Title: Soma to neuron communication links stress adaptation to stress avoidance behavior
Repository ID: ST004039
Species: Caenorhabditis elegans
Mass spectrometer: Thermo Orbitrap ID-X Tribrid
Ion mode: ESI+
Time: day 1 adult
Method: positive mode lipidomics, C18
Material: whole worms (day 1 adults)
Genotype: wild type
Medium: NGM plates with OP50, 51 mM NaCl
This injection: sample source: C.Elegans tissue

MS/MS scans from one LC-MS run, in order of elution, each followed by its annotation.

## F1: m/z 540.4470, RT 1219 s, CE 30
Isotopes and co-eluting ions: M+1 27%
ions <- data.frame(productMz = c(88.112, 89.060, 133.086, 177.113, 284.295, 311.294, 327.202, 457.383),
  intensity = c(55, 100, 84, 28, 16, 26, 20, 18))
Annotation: The ion is C28H62NO8+. Likely class: Organooxygen compounds. (p = 0.99).
Peaks: 284.295 C18H38NO+

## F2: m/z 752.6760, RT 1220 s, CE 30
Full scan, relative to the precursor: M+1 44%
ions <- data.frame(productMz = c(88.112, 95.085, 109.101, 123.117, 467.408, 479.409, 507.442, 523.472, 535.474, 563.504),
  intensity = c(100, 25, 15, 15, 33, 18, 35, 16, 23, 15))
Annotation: The ion is C46H90NO6+. Likely class: Glycerolipids. (p = 1.00).
Peaks: 523.472 C33H63O4+ | 479.409 C30H55O4+ | 467.408 C29H55O4+ | 123.117 C9H15+ | 109.101 C8H13+ | 95.085 C7H11+

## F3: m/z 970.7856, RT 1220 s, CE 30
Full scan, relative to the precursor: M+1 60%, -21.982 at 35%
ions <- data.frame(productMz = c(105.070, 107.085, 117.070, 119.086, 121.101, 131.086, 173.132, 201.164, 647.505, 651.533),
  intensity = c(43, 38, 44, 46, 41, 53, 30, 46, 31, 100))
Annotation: [M+NH4]+ of TG 60:11, C63H100O6 (rule-based lipid annotation).
Peaks: 651.533 C43H71O4+ | 201.164 C15H21+ | 173.132 C13H17+ | 131.086 C10H11+ | 121.101 C9H13+ | 119.086 C9H11+ | 117.070 C9H9+ | 107.085 C8H11+ | 105.070 C8H9+

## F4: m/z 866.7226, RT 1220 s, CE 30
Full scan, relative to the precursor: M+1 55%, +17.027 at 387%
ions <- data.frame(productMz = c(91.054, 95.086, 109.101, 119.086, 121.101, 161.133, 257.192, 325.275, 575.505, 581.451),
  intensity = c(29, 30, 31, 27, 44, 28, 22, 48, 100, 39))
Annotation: The ion is C55H96NO6+. Likely class: Glycerolipids. (p = 0.98).
Peaks: 575.505 C40H65NO+• | 325.275 C23H35N+• | 161.133 C12H17+ | 121.101 C9H13+ | 109.101 C8H13+ | 95.086 C7H11+ | 91.054 C7H7+

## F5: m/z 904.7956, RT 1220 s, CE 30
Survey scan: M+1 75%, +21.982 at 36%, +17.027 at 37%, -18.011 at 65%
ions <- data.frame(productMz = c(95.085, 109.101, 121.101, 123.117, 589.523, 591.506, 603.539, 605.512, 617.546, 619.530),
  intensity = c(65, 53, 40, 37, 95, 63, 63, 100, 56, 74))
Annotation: The ion is C56H106NO7+. Likely class: Glycerolipids. (p = 0.99).
Peaks: 619.530 C39H71O5+ | 605.512 C38H69O5+ | 123.117 C9H15+ | 121.101 C9H13+ | 109.101 C8H13+ | 95.085 C7H11+

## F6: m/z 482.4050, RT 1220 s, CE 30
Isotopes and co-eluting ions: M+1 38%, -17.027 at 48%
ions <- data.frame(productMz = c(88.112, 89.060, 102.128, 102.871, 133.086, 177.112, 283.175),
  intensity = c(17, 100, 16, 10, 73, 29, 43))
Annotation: Likely formula C25H52O7 ([M+NH4]+, ion C25H56NO7+). Likely class: Organooxygen compounds. (p = 0.93).
Peaks: 283.175 C12H27O7+
Candidates for C25H52O7 [M+NH4]+, with the chance of each: CCCCCCCCCCCCCOCCOCCOCCOCCOCCOCCO (0.28) | CCCCCCCCCCCC(C)OCCOCCOCCOCCOCCOCCO (in silico) (0.06) | other (0.66)

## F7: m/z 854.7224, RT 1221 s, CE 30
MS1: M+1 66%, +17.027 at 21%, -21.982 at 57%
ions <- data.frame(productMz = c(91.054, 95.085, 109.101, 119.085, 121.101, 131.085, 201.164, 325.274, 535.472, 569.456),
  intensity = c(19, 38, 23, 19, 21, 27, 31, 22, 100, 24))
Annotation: triacylglycerol; TG 51:6; C54H92O6; [M+NH4]+.
Peaks: 569.456 C37H61O4+ | 535.472 C34H63O4+ | 325.274 C20H37O3+ | 201.164 C15H21+ | 131.085 C10H11+ | 121.101 C9H13+ | 119.085 C9H11+ | 109.101 C8H13+ | 95.085 C7H11+ | 91.054 C7H7+

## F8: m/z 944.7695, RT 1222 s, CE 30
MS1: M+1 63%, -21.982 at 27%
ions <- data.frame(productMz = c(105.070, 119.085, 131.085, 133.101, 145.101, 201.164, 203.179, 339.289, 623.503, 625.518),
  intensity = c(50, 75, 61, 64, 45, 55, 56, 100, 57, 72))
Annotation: triacylglycerol; TG 58:10; C61H98O6; [M+NH4]+. Only the total of carbons and double bonds is known.
Peaks: 625.518 C41H69O4+ | 623.503 C41H67O4+ | 339.289 C21H39O3+ | 203.179 C15H23+ | 201.164 C15H21+ | 145.101 C11H13+ | 133.101 C10H13+ | 131.085 C10H11+ | 119.085 C9H11+ | 105.070 C8H9+

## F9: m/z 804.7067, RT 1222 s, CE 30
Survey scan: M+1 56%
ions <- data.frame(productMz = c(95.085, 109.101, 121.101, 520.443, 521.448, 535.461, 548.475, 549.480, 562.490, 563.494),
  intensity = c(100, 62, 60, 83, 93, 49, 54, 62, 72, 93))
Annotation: [M+NH4]+ of TG 47:3, C50H90O6 (rule-based lipid annotation).
Peaks: 121.101 C9H13+ | 109.101 C8H13+ | 95.085 C7H11+

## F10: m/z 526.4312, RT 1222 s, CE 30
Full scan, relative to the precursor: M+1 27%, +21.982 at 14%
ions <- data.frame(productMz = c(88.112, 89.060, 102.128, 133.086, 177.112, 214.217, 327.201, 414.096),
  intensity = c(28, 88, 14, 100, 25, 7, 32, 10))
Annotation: The ion is C27H60NO8+. Likely class: Organooxygen compounds. (p = 0.99).
Peaks: 327.201 C14H31O8+ | 214.217 C13H28NO+

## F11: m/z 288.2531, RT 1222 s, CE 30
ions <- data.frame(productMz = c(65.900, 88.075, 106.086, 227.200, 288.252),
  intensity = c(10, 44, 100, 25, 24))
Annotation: Lauryl diethanolamide, CCCCCCCCCCCC(=O)N(CCO)CCO or a close isomer (C16H33NO3, [M+H]+). Likely class: Fatty Acyls. (p = 0.99).
Peaks: 288.252 precursor | 227.200 C14H27O2+ loss of C2H7NO | 106.086 C4H12NO2+ | 88.075 C4H10NO+
Candidates for C16H33NO3 [M+H]+, with the chance of each: Lauryl diethanolamide, CCCCCCCCCCCC(=O)N(CCO)CCO (0.16) | other (0.84)

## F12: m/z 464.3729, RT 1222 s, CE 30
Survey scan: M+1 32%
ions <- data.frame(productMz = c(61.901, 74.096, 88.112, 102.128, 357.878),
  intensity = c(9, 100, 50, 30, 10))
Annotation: The ion is C28H50NO4+. (p = 0.98).
Peaks: 102.128 C6H16N+ | 88.112 C5H14N+ | 74.096 C4H12N+

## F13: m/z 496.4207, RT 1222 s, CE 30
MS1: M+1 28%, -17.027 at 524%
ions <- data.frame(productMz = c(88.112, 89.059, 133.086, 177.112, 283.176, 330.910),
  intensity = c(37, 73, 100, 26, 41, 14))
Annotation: The ion is C26H58NO7+. (p = 0.92)

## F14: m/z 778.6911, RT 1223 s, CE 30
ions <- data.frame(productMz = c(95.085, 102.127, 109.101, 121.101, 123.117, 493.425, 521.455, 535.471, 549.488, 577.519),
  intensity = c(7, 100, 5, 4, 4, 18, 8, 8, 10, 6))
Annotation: The ion is C48H92NO6+. Likely class: Glycerolipids. (p = 0.98).
Peaks: 577.519 C37H69O4+ | 549.488 C35H65O4+ | 535.471 C34H63O4+ | 521.455 C33H61O4+ | 493.425 C31H57O4+ | 121.101 C9H13+ | 109.101 C8H13+ | 95.085 C7H11+

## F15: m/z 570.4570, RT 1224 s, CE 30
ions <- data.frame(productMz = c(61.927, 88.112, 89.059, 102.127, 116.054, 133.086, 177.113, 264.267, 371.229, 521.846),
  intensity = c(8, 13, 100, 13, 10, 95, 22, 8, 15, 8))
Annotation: Likely formula C29H60O9 ([M+NH4]+, ion C29H64NO9+). Likely class: Organooxygen compounds. (p = 0.93).
Peaks: 264.267 C18H34N+ | 177.113 C8H17O4+ | 133.086 C6H13O3+ | 89.059 C4H9O2+
Candidates for C29H60O9 [M+NH4]+, with the chance of each: CCCCCCCCCCCC(C)OCCOCCOCCOCCOCCOCCOCCOCCO (0.26) | CCCCCCCCCCCCCOCCOCCOCCOCCOCCOCCOCCOCCO (0.14) | CCCCCCCCCCC(CC)OCCOCCOCCOCCOCCOCCOCCOCCO (in silico) (0.04) | CCCCCCC(CCCCCC)OCCOCCOCCOCCOCCOCCOCCOCCO (in silico) (0.03) | other (0.53)

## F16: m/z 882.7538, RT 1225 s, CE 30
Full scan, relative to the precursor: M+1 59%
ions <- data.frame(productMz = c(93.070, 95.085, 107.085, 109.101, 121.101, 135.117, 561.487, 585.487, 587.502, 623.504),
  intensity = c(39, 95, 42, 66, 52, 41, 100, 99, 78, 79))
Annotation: Lipid: TG 53:6 (C56H96O6, [M+NH4]+).
Peaks: 587.502 C38H67O4+ | 585.487 C38H65O4+ | 561.487 C36H65O4+ | 135.117 C10H15+ | 121.101 C9H13+ | 109.101 C8H13+ | 107.085 C8H11+ | 95.085 C7H11+ | 93.070 C7H9+

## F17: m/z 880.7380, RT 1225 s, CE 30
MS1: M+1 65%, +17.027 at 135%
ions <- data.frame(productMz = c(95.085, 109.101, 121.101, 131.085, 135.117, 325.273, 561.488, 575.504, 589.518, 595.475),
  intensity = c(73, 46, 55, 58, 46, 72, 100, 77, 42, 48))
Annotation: Ion formula probably C56H98NO6+.
Peaks: 589.518 C38H69O4+ | 575.504 C37H67O4+ | 561.488 C36H65O4+ | 325.273 C20H37O3+ | 135.117 C10H15+ | 131.085 C10H11+ | 121.101 C9H13+ | 109.101 C8H13+ | 95.085 C7H11+

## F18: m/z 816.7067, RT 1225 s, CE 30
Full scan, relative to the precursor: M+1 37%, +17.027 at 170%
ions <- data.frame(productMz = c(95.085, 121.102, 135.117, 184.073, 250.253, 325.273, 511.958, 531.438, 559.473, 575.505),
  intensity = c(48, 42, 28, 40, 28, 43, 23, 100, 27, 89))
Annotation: Precursor ion composition C51H94NO6+; no structure assigned.
Peaks: 531.438 C34H59O4+ | 325.273 C20H37O3+ | 250.253 C17H32N+ | 184.073 C9H12O4+• | 135.117 C10H15+ | 121.102 C9H13+ | 95.085 C7H11+

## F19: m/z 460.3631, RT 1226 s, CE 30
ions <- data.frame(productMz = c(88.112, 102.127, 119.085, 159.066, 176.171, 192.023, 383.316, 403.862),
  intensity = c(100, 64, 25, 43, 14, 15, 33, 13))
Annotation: The ion is C25H50NO6+. (p = 0.96).
Peaks: 383.316 C23H43O4+ loss of C2H7NO2 | 159.066 C7H11O4+ | 119.085 C9H11+

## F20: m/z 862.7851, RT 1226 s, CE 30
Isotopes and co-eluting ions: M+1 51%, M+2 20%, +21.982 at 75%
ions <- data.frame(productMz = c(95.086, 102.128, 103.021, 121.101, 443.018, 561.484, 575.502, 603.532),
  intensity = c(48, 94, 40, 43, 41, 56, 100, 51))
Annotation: The ion is C54H104NO6+. Likely class: Glycerolipids. (p = 0.97).
Peaks: 603.532 C39H71O4+ | 575.502 C37H67O4+ | 121.101 C9H13+ | 95.086 C7H11+

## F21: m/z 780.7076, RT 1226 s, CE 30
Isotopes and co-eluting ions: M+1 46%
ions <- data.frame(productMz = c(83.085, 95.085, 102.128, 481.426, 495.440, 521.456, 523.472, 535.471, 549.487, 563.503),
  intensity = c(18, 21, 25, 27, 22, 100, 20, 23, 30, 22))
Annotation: The ion is C48H94NO6+. Likely class: Glycerolipids. (p = 1.00).
Peaks: 563.503 C36H67O4+ | 549.487 C35H65O4+ | 535.471 C34H63O4+ | 523.472 C33H63O4+ | 521.456 C33H61O4+ | 495.440 C31H59O4+ | 95.085 C7H11+ | 83.085 C6H11+

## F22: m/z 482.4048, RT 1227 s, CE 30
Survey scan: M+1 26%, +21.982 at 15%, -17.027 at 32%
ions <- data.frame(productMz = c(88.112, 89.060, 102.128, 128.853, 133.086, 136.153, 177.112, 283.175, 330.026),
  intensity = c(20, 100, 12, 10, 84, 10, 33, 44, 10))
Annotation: The ion is C25H56NO7+. Likely class: Organooxygen compounds. (p = 0.98).
Peaks: 283.175 C12H27O7+

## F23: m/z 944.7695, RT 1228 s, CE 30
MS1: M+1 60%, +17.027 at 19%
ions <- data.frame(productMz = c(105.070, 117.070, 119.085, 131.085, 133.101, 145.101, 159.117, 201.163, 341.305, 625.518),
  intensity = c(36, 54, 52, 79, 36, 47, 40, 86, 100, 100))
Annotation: [M+NH4]+ of TG 58:10, C61H98O6 (rule-based lipid annotation).
Peaks: 625.518 C41H69O4+ | 341.305 C21H41O3+ | 201.163 C15H21+ | 159.117 C12H15+ | 145.101 C11H13+ | 133.101 C10H13+ | 131.085 C10H11+ | 119.085 C9H11+ | 117.070 C9H9+ | 105.070 C8H9+

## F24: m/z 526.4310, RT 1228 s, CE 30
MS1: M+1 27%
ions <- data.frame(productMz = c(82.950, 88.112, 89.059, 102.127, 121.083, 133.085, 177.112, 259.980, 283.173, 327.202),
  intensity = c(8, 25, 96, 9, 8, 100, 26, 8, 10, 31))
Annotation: The ion is C27H60NO8+. Likely class: Organooxygen compounds. (p = 0.99)

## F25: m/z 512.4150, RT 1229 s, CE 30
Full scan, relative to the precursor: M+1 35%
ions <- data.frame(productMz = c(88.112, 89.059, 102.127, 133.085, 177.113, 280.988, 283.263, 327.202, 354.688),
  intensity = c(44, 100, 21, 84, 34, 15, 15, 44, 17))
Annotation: The ion is C26H58NO8+. Likely class: Organooxygen compounds. (p = 0.99).
Peaks: 177.113 C8H17O4+ | 133.085 C6H13O3+ | 89.059 C4H9O2+

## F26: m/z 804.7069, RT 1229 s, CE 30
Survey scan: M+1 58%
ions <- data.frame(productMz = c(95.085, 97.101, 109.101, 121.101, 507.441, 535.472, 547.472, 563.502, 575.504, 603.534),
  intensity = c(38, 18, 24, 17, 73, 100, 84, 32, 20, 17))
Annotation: Lipid: TG 47:3 (C50H90O6, [M+NH4]+). Sum composition; the individual chains are not resolved.
Peaks: 603.534 C39H71O4+ | 575.504 C37H67O4+ | 563.502 C36H67O4+ | 547.472 C35H63O4+ | 535.472 C34H63O4+ | 507.441 C32H59O4+ | 121.101 C9H13+ | 109.101 C8H13+ | 97.101 C7H13+ | 95.085 C7H11+

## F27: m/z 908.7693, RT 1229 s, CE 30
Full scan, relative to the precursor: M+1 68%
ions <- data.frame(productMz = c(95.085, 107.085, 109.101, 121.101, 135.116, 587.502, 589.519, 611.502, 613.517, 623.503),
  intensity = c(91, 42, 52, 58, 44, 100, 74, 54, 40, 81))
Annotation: Lipid: TG 55:7 (C58H98O6, [M+NH4]+).
Peaks: 623.503 C41H67O4+ | 613.517 C40H69O4+ | 611.502 C40H67O4+ | 589.519 C38H69O4+ | 587.502 C38H67O4+ | 135.116 C10H15+ | 121.101 C9H13+ | 109.101 C8H13+ | 107.085 C8H11+ | 95.085 C7H11+

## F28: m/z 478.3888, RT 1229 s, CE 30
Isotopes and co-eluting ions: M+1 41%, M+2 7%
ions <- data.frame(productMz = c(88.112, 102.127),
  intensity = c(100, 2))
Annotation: The ion is C29H52NO4+. Likely class: Steroids and steroid derivatives. (p = 0.94).
Peaks: 88.112 C5H14N+

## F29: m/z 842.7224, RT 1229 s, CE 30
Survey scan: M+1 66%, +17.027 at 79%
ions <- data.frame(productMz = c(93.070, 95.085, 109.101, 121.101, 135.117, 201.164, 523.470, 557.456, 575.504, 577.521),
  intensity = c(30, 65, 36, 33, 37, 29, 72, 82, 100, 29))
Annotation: The ion is C53H96NO6+. Likely class: Glycerolipids. (p = 0.98).
Peaks: 577.521 C40H67NO+• | 575.504 C37H67O4+ | 557.456 C36H61O4+ | 523.470 C33H63O4+ | 201.164 C15H21+ | 135.117 C10H15+ | 121.101 C9H13+ | 109.101 C8H13+ | 95.085 C7H11+ | 93.070 C7H9+

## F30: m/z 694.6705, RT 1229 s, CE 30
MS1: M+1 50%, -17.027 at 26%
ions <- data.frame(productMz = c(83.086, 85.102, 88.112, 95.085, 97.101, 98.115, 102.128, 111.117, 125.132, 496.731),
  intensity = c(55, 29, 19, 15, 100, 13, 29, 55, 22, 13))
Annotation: The ion is C44H88NO4+. (p = 0.99).
Peaks: 125.132 C9H17+ | 111.117 C8H15+ | 97.101 C7H13+ | 95.085 C7H11+ | 85.102 C6H13+ | 83.086 C6H11+

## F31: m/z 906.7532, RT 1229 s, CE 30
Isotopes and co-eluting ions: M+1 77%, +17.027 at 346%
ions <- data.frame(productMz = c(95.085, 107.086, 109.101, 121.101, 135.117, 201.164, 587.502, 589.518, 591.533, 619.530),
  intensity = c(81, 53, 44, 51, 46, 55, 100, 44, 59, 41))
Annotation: The ion is C58H100NO6+. Likely class: Glycerolipids. (p = 0.99).
Peaks: 591.533 C38H71O4+ | 589.518 C38H69O4+ | 587.502 C38H67O4+ | 201.164 C15H21+ | 135.117 C10H15+ | 121.101 C9H13+ | 109.101 C8H13+ | 107.086 C8H11+ | 95.085 C7H11+

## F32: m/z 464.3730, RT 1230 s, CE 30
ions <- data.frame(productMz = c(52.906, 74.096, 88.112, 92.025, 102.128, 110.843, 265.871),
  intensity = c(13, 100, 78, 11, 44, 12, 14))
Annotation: The ion is C28H50NO4+. (p = 0.98).
Peaks: 102.128 C6H16N+ | 92.025 C6H4O+• | 88.112 C5H14N+ | 74.096 C4H12N+

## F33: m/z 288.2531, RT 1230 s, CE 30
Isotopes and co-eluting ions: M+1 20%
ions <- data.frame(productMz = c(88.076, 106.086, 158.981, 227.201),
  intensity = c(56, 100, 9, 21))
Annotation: Lauryl diethanolamide, CCCCCCCCCCCC(=O)N(CCO)CCO or a close isomer (C16H33NO3, [M+H]+). Likely class: Fatty Acyls. (p = 0.99).
Peaks: 227.201 C14H27O2+ loss of C2H7NO | 106.086 C4H12NO2+ | 88.076 C4H10NO+
Candidates for C16H33NO3 [M+H]+, with the chance of each: Lauryl diethanolamide, CCCCCCCCCCCC(=O)N(CCO)CCO (0.16) | other (0.84)

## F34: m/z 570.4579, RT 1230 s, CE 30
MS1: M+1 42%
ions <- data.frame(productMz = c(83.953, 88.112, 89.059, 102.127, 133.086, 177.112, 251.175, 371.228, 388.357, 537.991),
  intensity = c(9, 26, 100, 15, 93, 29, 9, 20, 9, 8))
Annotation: The ion is C29H64NO9+. Likely class: Organooxygen compounds. (p = 0.97).
Peaks: 371.228 C16H35O9+ | 177.112 C8H17O4+ | 133.086 C6H13O3+ | 89.059 C4H9O2+

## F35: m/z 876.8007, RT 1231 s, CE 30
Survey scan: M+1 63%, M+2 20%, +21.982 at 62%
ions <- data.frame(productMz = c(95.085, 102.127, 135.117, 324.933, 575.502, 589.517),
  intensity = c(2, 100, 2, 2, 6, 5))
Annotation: The ion is C55H106NO6+. Likely class: Glycerolipids. (p = 0.96).
Peaks: 589.517 C38H69O4+ | 575.502 C37H67O4+

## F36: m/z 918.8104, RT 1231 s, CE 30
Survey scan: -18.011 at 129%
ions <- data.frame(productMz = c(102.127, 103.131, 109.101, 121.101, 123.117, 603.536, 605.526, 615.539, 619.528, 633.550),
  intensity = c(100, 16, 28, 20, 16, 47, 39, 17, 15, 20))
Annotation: The ion is C57H108NO7+. Likely class: Glycerolipids. (p = 0.97).
Peaks: 619.528 C39H71O5+ | 123.117 C9H15+ | 121.101 C9H13+ | 109.101 C8H13+

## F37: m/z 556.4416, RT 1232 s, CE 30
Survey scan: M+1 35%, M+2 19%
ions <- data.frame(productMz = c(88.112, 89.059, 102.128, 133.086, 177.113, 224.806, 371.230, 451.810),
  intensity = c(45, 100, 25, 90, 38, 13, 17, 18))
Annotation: The ion is C28H62NO9+. Likely class: Organooxygen compounds. (p = 1.00).
Peaks: 133.086 C6H13O3+ | 89.059 C4H9O2+

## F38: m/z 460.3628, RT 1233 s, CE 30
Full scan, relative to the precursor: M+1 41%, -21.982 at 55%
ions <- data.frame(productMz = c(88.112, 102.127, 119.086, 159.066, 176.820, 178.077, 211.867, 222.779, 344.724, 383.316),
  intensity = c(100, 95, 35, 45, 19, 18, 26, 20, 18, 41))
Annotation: The ion is C25H50NO6+. (p = 0.96).
Peaks: 383.316 C23H43O4+ loss of C2H7NO2 | 159.066 C7H11O4+ | 119.086 C9H11+
